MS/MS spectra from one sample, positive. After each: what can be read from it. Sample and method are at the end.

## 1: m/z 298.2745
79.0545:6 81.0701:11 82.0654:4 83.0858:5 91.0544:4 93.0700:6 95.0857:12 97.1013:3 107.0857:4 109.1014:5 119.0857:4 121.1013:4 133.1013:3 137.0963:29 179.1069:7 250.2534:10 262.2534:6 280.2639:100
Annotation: Likely formula C18H35NO2 ([M+H]+, ion C18H36NO2+). (p = 0.87). Observed at 9.8 min.
Fragment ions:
- 79.0545: C6H7+
- 81.0701: C6H9+
- 83.0858: C6H11+
- 91.0544: C7H7+
- 93.0700: C7H9+
- 95.0857: C7H11+
- 109.1014: C8H13+ (loss of C10H23NO2)
- 121.1013: C9H13+ (loss of C9H23NO2)
- 137.0963: C9H13O+ (loss of C9H23NO)
- 250.2534: C17H32N+ (loss of CH4O2)
- 262.2534: C18H32N+ (loss of 2 H2O)
- 280.2639: C18H34NO+ (loss of H2O)

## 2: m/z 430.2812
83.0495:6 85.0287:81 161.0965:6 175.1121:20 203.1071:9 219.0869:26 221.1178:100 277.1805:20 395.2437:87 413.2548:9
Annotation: The ion is C22H40NO7+. (p = 0.91). Observed at 8.7 min.
Fragment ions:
- 83.0495: C5H7O+
- 85.0287: C4H5O2+
- 161.0965: C11H13O+
- 175.1121: C12H15O+
- 203.1071: C13H15O2+
- 219.0869: C9H15O6+
- 221.1178: C13H17O3+
- 395.2437: C22H35O6+ (loss of H2O + NH3)
- 413.2548: C22H37O7+ (loss of NH3)

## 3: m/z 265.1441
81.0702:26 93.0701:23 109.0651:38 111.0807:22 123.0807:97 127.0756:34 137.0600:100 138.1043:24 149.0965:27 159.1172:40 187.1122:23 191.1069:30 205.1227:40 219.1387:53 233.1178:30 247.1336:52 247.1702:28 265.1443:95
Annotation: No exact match. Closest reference: 1,2-Dihydro-alpha-santonin, CC1=C2C3OC(=O)C(C)C3CCC2(C)CCC1=O ([M+H]+ 249.1485), shifted by +15.9949 (+O). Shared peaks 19, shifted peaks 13. So [M+H]+ of C15H20O4. Treat the relationship as a lead only. Observed at 8.7 min.
Fragment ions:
- 81.0702: C6H9+ (loss of C9H12O4)
- 93.0701: C7H9+ (loss of C8H12O4)
- 109.0651: C7H9O+ (loss of C8H12O3)
- 111.0807: C7H11O+ (loss of C8H10O3)
- 123.0807: C8H11O+ (loss of C7H10O3)
- 127.0756: C7H11O2+ (loss of C8H10O2)
- 137.0600: C8H9O2+ (loss of C7H12O2)
- 149.0965: C10H13O+ (loss of C5H8O3)
- 159.1172: C12H15+ (loss of C3H6O4)
- 191.1069: C12H15O2+ (loss of C3H6O2)
- 205.1227: C13H17O2+ (loss of C2H4O2)
- 219.1387: C14H19O2+ (loss of CH2O2)
- 247.1336: C15H19O3+ (loss of H2O)
- 265.1443: precursor

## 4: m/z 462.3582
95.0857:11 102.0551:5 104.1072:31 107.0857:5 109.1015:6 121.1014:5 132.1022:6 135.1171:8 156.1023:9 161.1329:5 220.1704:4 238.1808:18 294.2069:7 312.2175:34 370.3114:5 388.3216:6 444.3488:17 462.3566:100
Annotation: The ion is C28H48NO4+. (p = 0.97). Observed at 9.9 min.
Fragment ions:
- 95.0857: C7H11+
- 102.0551: C4H8NO2+
- 104.1072: C5H14NO+
- 107.0857: C8H11+
- 109.1015: C8H13+
- 121.1014: C9H13+
- 132.1022: C6H14NO2+
- 135.1171: C10H15+
- 156.1023: C8H14NO2+
- 161.1329: C12H17+
- 220.1704: C14H22NO+
- 238.1808: C14H24NO2+
- 294.2069: C17H28NO3+ (loss of C11H20O)
- 312.2175: C17H30NO4+ (loss of C11H18)
- 370.3114: C25H40NO+ (loss of C3H8O3)
- 388.3216: C25H42NO2+ (loss of C3H6O2)
- 444.3488: C28H46NO3+ (loss of H2O)
- 462.3566: precursor

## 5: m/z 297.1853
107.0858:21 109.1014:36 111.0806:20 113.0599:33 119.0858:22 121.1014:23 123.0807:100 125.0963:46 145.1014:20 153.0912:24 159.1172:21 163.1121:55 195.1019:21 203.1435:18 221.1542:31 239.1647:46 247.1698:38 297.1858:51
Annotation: The ion is C20H25O2+. (p = 0.99). Observed at 9.1 min.
Fragment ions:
- 107.0858: C8H11+ (loss of C12H14O2)
- 109.1014: C8H13+ (loss of C12H12O2)
- 111.0806: C7H11O+ (loss of C13H14O)
- 113.0599: C6H9O2+ (loss of C14H16)
- 119.0858: C9H11+ (loss of C11H14O2)
- 121.1014: C9H13+ (loss of C11H12O2)
- 123.0807: C8H11O+ (loss of C12H14O)
- 125.0963: C8H13O+ (loss of C12H12O)
- 145.1014: C11H13+ (loss of C9H12O2)
- 153.0912: C9H13O2+ (loss of C11H12)
- 159.1172: C12H15+ (loss of C8H10O2)
- 163.1121: C11H15O+ (loss of C9H10O)
- 203.1435: C14H19O+ (loss of C6H6O)
- 221.1542: C14H21O2+ (loss of C6H4)
- 247.1698: C16H23O2+ (loss of C4H2)
- 297.1858: precursor

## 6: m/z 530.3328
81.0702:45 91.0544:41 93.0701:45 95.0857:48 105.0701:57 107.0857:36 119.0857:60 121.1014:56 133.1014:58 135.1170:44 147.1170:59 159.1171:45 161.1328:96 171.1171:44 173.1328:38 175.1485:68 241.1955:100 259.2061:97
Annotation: Likely formula C27H44O9 ([M+NH4]+, ion C27H48NO9+). (p = 0.97). Observed at 9.8 min.
Fragment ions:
- 81.0702: C6H9+
- 91.0544: C7H7+
- 93.0701: C7H9+
- 95.0857: C7H11+
- 105.0701: C8H9+
- 107.0857: C8H11+
- 119.0857: C9H11+
- 121.1014: C9H13+
- 135.1170: C10H15+
- 147.1170: C11H15+
- 159.1171: C12H15+
- 161.1328: C12H17+
- 171.1171: C13H15+
- 173.1328: C13H17+
- 175.1485: C13H19+
- 241.1955: C18H25+
- 259.2061: C18H27O+

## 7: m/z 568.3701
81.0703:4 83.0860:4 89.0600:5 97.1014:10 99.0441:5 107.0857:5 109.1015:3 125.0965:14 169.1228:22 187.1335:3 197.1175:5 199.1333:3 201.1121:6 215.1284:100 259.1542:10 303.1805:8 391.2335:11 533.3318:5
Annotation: Likely formula C27H50O11 ([M+NH4]+, ion C27H54NO11+). (p = 0.99). Observed at 8.7 min.
Fragment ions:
- 89.0600: C4H9O2+
- 97.1014: C7H13+
- 99.0441: C5H7O2+
- 107.0857: C8H11+
- 125.0965: C8H13O+
- 169.1228: C10H17O2+
- 197.1175: C11H17O3+
- 201.1121: C10H17O4+
- 215.1284: C11H19O4+
- 259.1542: C13H23O5+
- 303.1805: C15H27O6+
- 391.2335: C19H35O8+ (loss of C8H19NO3)
- 533.3318: C27H49O10+ (loss of H2O + NH3)

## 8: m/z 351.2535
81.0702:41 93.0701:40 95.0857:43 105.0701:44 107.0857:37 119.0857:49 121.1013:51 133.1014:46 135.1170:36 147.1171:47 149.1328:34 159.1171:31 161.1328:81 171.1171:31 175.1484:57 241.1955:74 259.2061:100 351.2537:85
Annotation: The ion is C21H35O4+. (p = 1.00). Observed at 9.8 min.
Fragment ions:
- 81.0702: C6H9+
- 93.0701: C7H9+
- 95.0857: C7H11+
- 105.0701: C8H9+
- 107.0857: C8H11+
- 119.0857: C9H11+
- 121.1013: C9H13+
- 135.1170: C10H15+
- 147.1171: C11H15+
- 149.1328: C11H17+
- 159.1171: C12H15+ (loss of C9H20O4)
- 161.1328: C12H17+ (loss of C9H18O4)
- 171.1171: C13H15+ (loss of C8H20O4)
- 175.1484: C13H19+ (loss of C8H16O4)
- 241.1955: C18H25+ (loss of C3H10O4)
- 259.2061: C18H27O+ (loss of C3H8O3)
- 351.2537: precursor

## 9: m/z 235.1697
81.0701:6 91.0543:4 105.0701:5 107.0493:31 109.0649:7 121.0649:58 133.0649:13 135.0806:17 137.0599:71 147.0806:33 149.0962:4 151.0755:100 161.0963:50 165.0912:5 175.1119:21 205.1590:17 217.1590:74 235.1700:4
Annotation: The ion is C15H23O2+. (p = 1.00). Observed at 9.0 min.
Fragment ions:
- 81.0701: C6H9+ (loss of C9H14O2)
- 105.0701: C8H9+ (loss of C7H14O2)
- 107.0493: C7H7O+ (loss of C8H16O)
- 109.0649: C7H9O+ (loss of C8H14O)
- 121.0649: C8H9O+ (loss of C7H14O)
- 133.0649: C9H9O+ (loss of C6H14O)
- 135.0806: C9H11O+ (loss of C6H12O)
- 137.0599: C8H9O2+ (loss of C7H14)
- 147.0806: C10H11O+ (loss of C5H12O)
- 149.0962: C10H13O+ (loss of C5H10O)
- 151.0755: C9H11O2+ (loss of C6H12)
- 161.0963: C11H13O+ (loss of C4H10O)
- 165.0912: C10H13O2+ (loss of C5H10)
- 175.1119: C12H15O+ (loss of C3H8O)
- 205.1590: C14H21O+ (loss of CH2O)
- 217.1590: C15H21O+ (loss of H2O)
- 235.1700: precursor

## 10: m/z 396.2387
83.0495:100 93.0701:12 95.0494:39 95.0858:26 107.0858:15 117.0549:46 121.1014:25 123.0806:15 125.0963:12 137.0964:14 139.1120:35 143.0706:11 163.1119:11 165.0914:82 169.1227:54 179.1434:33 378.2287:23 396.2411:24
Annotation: The ion is C21H34NO6+. (p = 0.97). Observed at 8.7 min.
Fragment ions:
- 83.0495: C5H7O+
- 93.0701: C7H9+
- 95.0494: C6H7O+
- 95.0858: C7H11+
- 107.0858: C8H11+
- 117.0549: C5H9O3+
- 121.1014: C9H13+
- 123.0806: C8H11O+
- 125.0963: C8H13O+
- 137.0964: C9H13O+
- 139.1120: C9H15O+
- 143.0706: C7H11O3+
- 163.1119: C11H15O+
- 165.0914: C10H13O2+
- 169.1227: C10H17O2+
- 179.1434: C12H19O+
- 378.2287: C21H32NO5+ (loss of H2O)
- 396.2411: precursor

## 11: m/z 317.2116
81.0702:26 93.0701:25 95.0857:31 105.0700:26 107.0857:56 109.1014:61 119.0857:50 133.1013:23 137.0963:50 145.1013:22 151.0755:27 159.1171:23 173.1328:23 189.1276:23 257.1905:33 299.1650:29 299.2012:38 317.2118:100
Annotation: Likely formula C20H28O3 ([M+H]+, ion C20H29O3+). (p = 0.76). Observed at 9.5 min.
Fragment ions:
- 81.0702: C6H9+
- 93.0701: C7H9+
- 95.0857: C7H11+
- 105.0700: C8H9+
- 107.0857: C8H11+
- 109.1014: C8H13+
- 119.0857: C9H11+ (loss of C11H18O3)
- 137.0963: C9H13O+ (loss of C11H16O2)
- 145.1013: C11H13+ (loss of C9H16O3)
- 151.0755: C9H11O2+ (loss of C11H18O)
- 159.1171: C12H15+ (loss of C8H14O3)
- 173.1328: C13H17+ (loss of C7H12O3)
- 189.1276: C13H17O+ (loss of C7H12O2)
- 257.1905: C18H25O+ (loss of C2H4O2)
- 299.2012: C20H27O2+ (loss of H2O)
- 317.2118: precursor
Candidates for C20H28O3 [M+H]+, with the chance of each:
- hydroxyretinoate, CC(C=CC1=C(C)C(O)CCC1(C)C)=CC=CC(C)=CC(=O)O, p=18%
- CC(C=CC1=C(C)C(=O)C(O)CC1(C)C)=CC=CC(C)=CCO, p=7%
- CC(C=CC=C(C)C=CC(=O)C1(C)CC(O)CC1(C)C)=CC=O, p=5%
- CC(C=CC=C(C)C=CC12OC1(C)CC(O)CC2(C)C)=CC=O (in silico), p=3%
- not listed, p=67%

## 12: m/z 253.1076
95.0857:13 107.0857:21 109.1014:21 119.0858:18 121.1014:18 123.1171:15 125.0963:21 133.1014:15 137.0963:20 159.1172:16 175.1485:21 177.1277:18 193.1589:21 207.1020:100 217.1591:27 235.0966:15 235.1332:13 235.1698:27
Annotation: The ion is C13H17O5+. (p = 1.00). Observed at 8.8 min.
Fragment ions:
- 95.0857: C7H11+ (loss of C6H6O5)
- 107.0857: C8H11+ (loss of C5H6O5)
- 109.1014: C8H13+ (loss of C5H4O5)
- 119.0858: C9H11+ (loss of C4H6O5)
- 121.1014: C9H13+ (loss of C4H4O5)
- 123.1171: C9H15+ (loss of C4H2O5)
- 125.0963: C8H13O+ (loss of C5H4O4)
- 137.0963: C9H13O+ (loss of C4H4O4)
- 207.1020: C12H15O3+ (loss of CH2O2)
- 235.0966: C13H15O4+ (loss of H2O)

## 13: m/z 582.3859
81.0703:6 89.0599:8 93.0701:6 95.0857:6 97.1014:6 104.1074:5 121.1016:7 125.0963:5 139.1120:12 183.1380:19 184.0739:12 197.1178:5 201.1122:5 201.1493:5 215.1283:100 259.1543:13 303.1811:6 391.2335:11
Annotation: Likely formula C28H52O11 ([M+NH4]+, ion C28H56NO11+). (p = 0.98). Observed at 9.2 min.
Fragment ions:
- 81.0703: C6H9+
- 89.0599: C4H9O2+
- 93.0701: C7H9+
- 95.0857: C7H11+
- 97.1014: C7H13+
- 121.1016: C9H13+
- 125.0963: C8H13O+
- 139.1120: C9H15O+
- 183.1380: C11H19O2+
- 184.0739: C9H12O4+•
- 197.1178: C11H17O3+
- 201.1122: C10H17O4+
- 201.1493: C11H21O3+
- 215.1283: C11H19O4+
- 259.1543: C13H23O5+
- 303.1811: C15H27O6+
- 391.2335: C19H35O8+ (loss of C9H21NO3)

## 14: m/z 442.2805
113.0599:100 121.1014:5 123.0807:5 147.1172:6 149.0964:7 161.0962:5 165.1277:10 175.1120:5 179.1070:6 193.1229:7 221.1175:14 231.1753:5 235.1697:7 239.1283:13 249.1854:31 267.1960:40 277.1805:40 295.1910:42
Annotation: The ion is C23H40NO7+. (p = 1.00). Observed at 9.6 min.
Fragment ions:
- 113.0599: C6H9O2+
- 121.1014: C9H13+
- 123.0807: C8H11O+
- 147.1172: C11H15+
- 149.0964: C10H13O+
- 161.0962: C11H13O+
- 165.1277: C11H17O+
- 175.1120: C12H15O+
- 179.1070: C11H15O2+
- 193.1229: C12H17O2+
- 221.1175: C13H17O3+
- 231.1753: C16H23O+
- 235.1697: C15H23O2+
- 239.1283: C13H19O4+
- 249.1854: C16H25O2+ (loss of C7H15NO5)
- 267.1960: C16H27O3+ (loss of C7H13NO4)
- 277.1805: C17H25O3+ (loss of C6H15NO4)
- 295.1910: C17H27O4+ (loss of C6H13NO3)

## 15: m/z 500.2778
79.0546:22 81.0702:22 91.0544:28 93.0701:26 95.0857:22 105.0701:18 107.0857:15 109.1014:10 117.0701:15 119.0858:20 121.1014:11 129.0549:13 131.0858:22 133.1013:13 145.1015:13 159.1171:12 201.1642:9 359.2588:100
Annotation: [M+H]+ of LPE 20:5, C25H42NO7P (rule-based lipid annotation). Observed at 9.7 min.
Fragment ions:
- 79.0546: C6H7+
- 81.0702: C6H9+
- 91.0544: C7H7+
- 93.0701: C7H9+
- 95.0857: C7H11+
- 105.0701: C8H9+
- 107.0857: C8H11+
- 109.1014: C8H13+
- 117.0701: C9H9+
- 119.0858: C9H11+
- 121.1014: C9H13+
- 129.0549: C6H9O3+
- 131.0858: C10H11+
- 145.1015: C11H13+
- 159.1171: C12H15+
- 201.1642: C15H21+
- 359.2588: C23H35O3+ (loss of C2H8NO4P)

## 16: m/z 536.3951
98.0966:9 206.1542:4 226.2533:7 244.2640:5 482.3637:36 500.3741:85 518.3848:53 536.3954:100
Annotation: The ion is C31H54NO6+. (p = 0.99). Observed at 9.8 min.
Fragment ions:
- 98.0966: C6H12N+
- 206.1542: C13H20NO+
- 226.2533: C15H32N+
- 244.2640: C15H34NO+
- 482.3637: C31H48NO3+ (loss of 3 H2O)
- 500.3741: C31H50NO4+ (loss of 2 H2O)
- 518.3848: C31H52NO5+ (loss of H2O)
- 536.3954: precursor

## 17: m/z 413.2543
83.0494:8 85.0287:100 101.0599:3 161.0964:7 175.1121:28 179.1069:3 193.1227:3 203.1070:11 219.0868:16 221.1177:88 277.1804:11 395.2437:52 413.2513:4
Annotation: Tentative composition C22H37O7+. (p = 0.80). Observed at 8.7 min.
Fragment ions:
- 83.0494: C5H7O+
- 85.0287: C4H5O2+
- 161.0964: C11H13O+
- 175.1121: C12H15O+
- 203.1070: C13H15O2+
- 219.0868: C9H15O6+ (loss of C13H22O)
- 221.1177: C13H17O3+ (loss of C9H20O4)
- 277.1804: C17H25O3+ (loss of C5H12O4)
- 395.2437: C22H35O6+ (loss of H2O)
- 413.2513: precursor

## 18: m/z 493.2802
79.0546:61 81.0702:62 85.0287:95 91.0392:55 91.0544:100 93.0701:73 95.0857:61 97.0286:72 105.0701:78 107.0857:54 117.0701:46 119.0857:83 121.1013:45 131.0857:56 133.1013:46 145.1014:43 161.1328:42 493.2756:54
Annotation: The ion is C27H41O8+. (p = 0.97). Observed at 9.7 min.
Fragment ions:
- 79.0546: C6H7+
- 81.0702: C6H9+
- 85.0287: C4H5O2+
- 91.0392: C3H7O3+
- 91.0544: C7H7+
- 93.0701: C7H9+
- 95.0857: C7H11+
- 97.0286: C5H5O2+
- 105.0701: C8H9+
- 107.0857: C8H11+
- 117.0701: C9H9+
- 119.0857: C9H11+
- 121.1013: C9H13+
- 131.0857: C10H11+
- 145.1014: C11H13+
- 161.1328: C12H17+
- 493.2756: precursor

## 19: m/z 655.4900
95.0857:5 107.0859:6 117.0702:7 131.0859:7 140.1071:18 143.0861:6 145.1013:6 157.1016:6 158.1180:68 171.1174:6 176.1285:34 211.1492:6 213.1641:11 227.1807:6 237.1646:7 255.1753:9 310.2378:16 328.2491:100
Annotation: The ion is C36H67N2O8+. (p = 0.99). Observed at 8.9 min.
Fragment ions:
- 95.0857: C7H11+
- 107.0859: C8H11+
- 117.0702: C9H9+
- 131.0859: C10H11+
- 140.1071: C8H14NO+
- 143.0861: C11H11+
- 145.1013: C11H13+
- 157.1016: C12H13+
- 158.1180: C8H16NO2+
- 171.1174: C13H15+
- 176.1285: C8H18NO3+
- 211.1492: C16H19+
- 213.1641: C16H21+
- 227.1807: C17H23+
- 237.1646: C18H21+
- 255.1753: C18H23O+
- 310.2378: C18H32NO3+
- 328.2491: C18H34NO4+

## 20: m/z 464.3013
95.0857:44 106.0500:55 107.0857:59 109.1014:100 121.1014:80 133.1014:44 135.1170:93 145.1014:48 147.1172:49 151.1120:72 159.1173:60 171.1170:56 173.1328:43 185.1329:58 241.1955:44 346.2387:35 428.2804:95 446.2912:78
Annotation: The ion is C26H42NO6+. (p = 1.00). Observed at 9.5 min.
Fragment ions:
- 95.0857: C7H11+
- 106.0500: C3H8NO3+
- 107.0857: C8H11+
- 109.1014: C8H13+
- 121.1014: C9H13+
- 135.1170: C10H15+
- 145.1014: C11H13+
- 147.1172: C11H15+
- 151.1120: C10H15O+
- 159.1173: C12H15+
- 171.1170: C13H15+
- 173.1328: C13H17+
- 185.1329: C14H17+
- 241.1955: C18H25+
- 346.2387: C21H32NO3+ (loss of C5H10O3)
- 428.2804: C26H38NO4+ (loss of 2 H2O)
- 446.2912: C26H40NO5+ (loss of H2O)

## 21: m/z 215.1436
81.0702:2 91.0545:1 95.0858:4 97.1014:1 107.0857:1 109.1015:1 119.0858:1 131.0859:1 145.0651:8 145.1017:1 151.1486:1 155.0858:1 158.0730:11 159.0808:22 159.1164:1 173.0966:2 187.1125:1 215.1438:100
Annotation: The ion is C15H19O+. (p = 1.00). Observed at 8.8 min.
Fragment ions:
- 81.0702: C6H9+ (loss of C9H10O)
- 95.0858: C7H11+ (loss of C8H8O)
- 107.0857: C8H11+ (loss of C7H8O)
- 109.1015: C8H13+ (loss of C7H6O)
- 131.0859: C10H11+ (loss of C5H8O)
- 145.0651: C10H9O+ (loss of C5H10)
- 145.1017: C11H13+ (loss of C4H6O)
- 158.0730: C11H10O+•
- 159.0808: C11H11O+ (loss of C4H8)
- 173.0966: C12H13O+ (loss of C3H6)
- 187.1125: C13H15O+ (loss of C2H4)
- 215.1438: precursor

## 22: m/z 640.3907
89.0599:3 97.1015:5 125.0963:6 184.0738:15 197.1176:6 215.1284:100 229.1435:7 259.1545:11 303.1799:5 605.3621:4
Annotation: Likely formula C30H54O13 ([M+NH4]+, ion C30H58NO13+). (p = 0.94). Observed at 8.9 min.
Fragment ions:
- 97.1015: C7H13+
- 125.0963: C8H13O+
- 184.0738: C9H12O4+•
- 197.1176: C11H17O3+
- 215.1284: C11H19O4+
- 229.1435: C12H21O4+
- 259.1545: C13H23O5+
- 303.1799: C15H27O6+

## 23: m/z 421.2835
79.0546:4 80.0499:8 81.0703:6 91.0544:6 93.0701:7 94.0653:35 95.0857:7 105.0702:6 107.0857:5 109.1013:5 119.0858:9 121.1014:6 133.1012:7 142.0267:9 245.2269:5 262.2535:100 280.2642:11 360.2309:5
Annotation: Likely formula C20H41N2O5P ([M+H]+, ion C20H42N2O5P+). (p = 0.96). Observed at 8.8 min.
Fragment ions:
- 79.0546: C6H7+
- 80.0499: C5H6N+
- 81.0703: C6H9+
- 91.0544: C7H7+
- 93.0701: C7H9+
- 94.0653: C6H8N+
- 95.0857: C7H11+
- 105.0702: C8H9+
- 107.0857: C8H11+
- 109.1013: C8H13+
- 119.0858: C9H11+
- 121.1014: C9H13+
- 142.0267: C2H9NO4P+
- 245.2269: C18H29+ (loss of C2H13N2O5P)
- 262.2535: C18H32N+ (loss of C2H10NO5P)
- 280.2642: C18H34NO+ (loss of C2H8NO4P)
- 360.2309: C18H35NO4P+ (loss of C2H7NO)
Candidates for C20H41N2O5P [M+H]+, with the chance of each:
- CCCCCCCCCC=CCCC=CC(O)C(N)COP(=O)(O)OCCN (in silico), p=16%
- not listed, p=84%

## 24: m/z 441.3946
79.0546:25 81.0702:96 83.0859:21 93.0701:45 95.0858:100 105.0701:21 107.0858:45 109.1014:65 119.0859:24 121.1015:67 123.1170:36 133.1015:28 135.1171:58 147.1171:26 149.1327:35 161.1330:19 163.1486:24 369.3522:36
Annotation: Likely formula C27H52O4 ([M+H]+, ion C27H53O4+). (p = 0.97). Observed at 8.6 min.
Fragment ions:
- 79.0546: C6H7+
- 81.0702: C6H9+
- 83.0859: C6H11+
- 93.0701: C7H9+
- 95.0858: C7H11+
- 105.0701: C8H9+
- 107.0858: C8H11+
- 109.1014: C8H13+
- 119.0859: C9H11+
- 121.1015: C9H13+
- 123.1170: C9H15+
- 135.1171: C10H15+
- 147.1171: C11H15+
- 149.1327: C11H17+
- 161.1330: C12H17+
- 163.1486: C12H19+
- 369.3522: C27H45+ (loss of H8O4)

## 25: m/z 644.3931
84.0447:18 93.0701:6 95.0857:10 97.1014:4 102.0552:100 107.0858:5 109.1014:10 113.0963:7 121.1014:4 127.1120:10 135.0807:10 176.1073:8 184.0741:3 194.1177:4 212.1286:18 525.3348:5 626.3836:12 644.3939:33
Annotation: Best formula C33H58NO9P as [M+H]+; not identified further. Observed at 10.0 min.
Fragment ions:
- 84.0447: C4H6NO+
- 93.0701: C7H9+
- 95.0857: C7H11+
- 102.0552: C4H8NO2+
- 107.0858: C8H11+
- 109.1014: C8H13+
- 113.0963: C7H13O+
- 127.1120: C8H15O+
- 135.0807: C9H11O+
- 176.1073: C11H14NO+
- 194.1177: C11H16NO2+
- 212.1286: C11H18NO3+
- 525.3348: C29H50O6P+ (loss of C4H9NO3)
- 626.3836: C33H57NO8P+ (loss of H2O)
- 644.3939: precursor

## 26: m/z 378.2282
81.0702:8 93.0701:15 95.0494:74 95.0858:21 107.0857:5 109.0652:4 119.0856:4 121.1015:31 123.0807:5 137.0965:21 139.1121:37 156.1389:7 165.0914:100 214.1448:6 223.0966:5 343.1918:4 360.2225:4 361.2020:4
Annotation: The ion is C21H32NO5+. (p = 1.00). Observed at 8.7 min.
Fragment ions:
- 81.0702: C6H9+
- 93.0701: C7H9+
- 95.0494: C6H7O+
- 95.0858: C7H11+
- 107.0857: C8H11+
- 109.0652: C7H9O+
- 119.0856: C9H11+
- 121.1015: C9H13+
- 123.0807: C8H11O+
- 137.0965: C9H13O+
- 139.1121: C9H15O+
- 156.1389: C9H18NO+
- 165.0914: C10H13O2+
- 214.1448: C11H20NO3+ (loss of C10H12O2)
- 223.0966: C12H15O4+ (loss of C9H17NO)
- 361.2020: C21H29O5+ (loss of NH3)

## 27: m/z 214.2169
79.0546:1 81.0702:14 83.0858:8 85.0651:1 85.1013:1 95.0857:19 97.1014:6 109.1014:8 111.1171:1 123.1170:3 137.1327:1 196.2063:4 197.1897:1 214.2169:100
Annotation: The ion is C13H28NO+. (p = 1.00). Observed at 9.0 min.
Fragment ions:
- 81.0702: C6H9+ (loss of C7H19NO)
- 83.0858: C6H11+ (loss of C7H17NO)
- 85.0651: C5H9O+ (loss of C8H19N)
- 95.0857: C7H11+ (loss of C6H17NO)
- 97.1014: C7H13+ (loss of C6H15NO)
- 109.1014: C8H13+ (loss of C5H15NO)
- 137.1327: C10H17+ (loss of C3H11NO)
- 196.2063: C13H26N+ (loss of H2O)
- 197.1897: C13H25O+ (loss of NH3)
- 214.2169: precursor

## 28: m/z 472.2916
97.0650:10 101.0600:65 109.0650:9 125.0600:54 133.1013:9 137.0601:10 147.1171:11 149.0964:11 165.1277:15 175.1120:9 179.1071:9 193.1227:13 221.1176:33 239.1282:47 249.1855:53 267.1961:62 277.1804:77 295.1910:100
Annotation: Likely formula C24H38O8 ([M+NH4]+, ion C24H42NO8+). (p = 0.93). Observed at 8.9 min.
Fragment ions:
- 97.0650: C6H9O+
- 101.0600: C5H9O2+
- 109.0650: C7H9O+
- 125.0600: C7H9O2+
- 137.0601: C8H9O2+
- 147.1171: C11H15+
- 149.0964: C10H13O+
- 165.1277: C11H17O+
- 175.1120: C12H15O+
- 179.1071: C11H15O2+
- 193.1227: C12H17O2+
- 221.1176: C13H17O3+
- 239.1282: C13H19O4+
- 249.1855: C16H25O2+
- 267.1961: C16H27O3+
- 277.1804: C17H25O3+ (loss of C7H17NO5)
- 295.1910: C17H27O4+ (loss of C7H15NO4)

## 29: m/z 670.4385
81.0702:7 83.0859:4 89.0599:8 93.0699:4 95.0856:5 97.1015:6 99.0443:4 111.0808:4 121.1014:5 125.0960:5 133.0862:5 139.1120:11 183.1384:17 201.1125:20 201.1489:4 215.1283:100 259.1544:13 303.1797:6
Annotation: Likely formula C32H60O13 ([M+NH4]+, ion C32H64NO13+). (p = 0.97). Observed at 9.2 min.
Fragment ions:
- 81.0702: C6H9+
- 83.0859: C6H11+
- 89.0599: C4H9O2+
- 93.0699: C7H9+
- 95.0856: C7H11+
- 97.1015: C7H13+
- 99.0443: C5H7O2+
- 121.1014: C9H13+
- 125.0960: C8H13O+
- 139.1120: C9H15O+
- 183.1384: C11H19O2+
- 201.1125: C10H17O4+
- 201.1489: C11H21O3+
- 215.1283: C11H19O4+
- 259.1544: C13H23O5+

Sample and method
Source given for the study: environmental samples
Mass spectrometer: Q Exactive
Preparation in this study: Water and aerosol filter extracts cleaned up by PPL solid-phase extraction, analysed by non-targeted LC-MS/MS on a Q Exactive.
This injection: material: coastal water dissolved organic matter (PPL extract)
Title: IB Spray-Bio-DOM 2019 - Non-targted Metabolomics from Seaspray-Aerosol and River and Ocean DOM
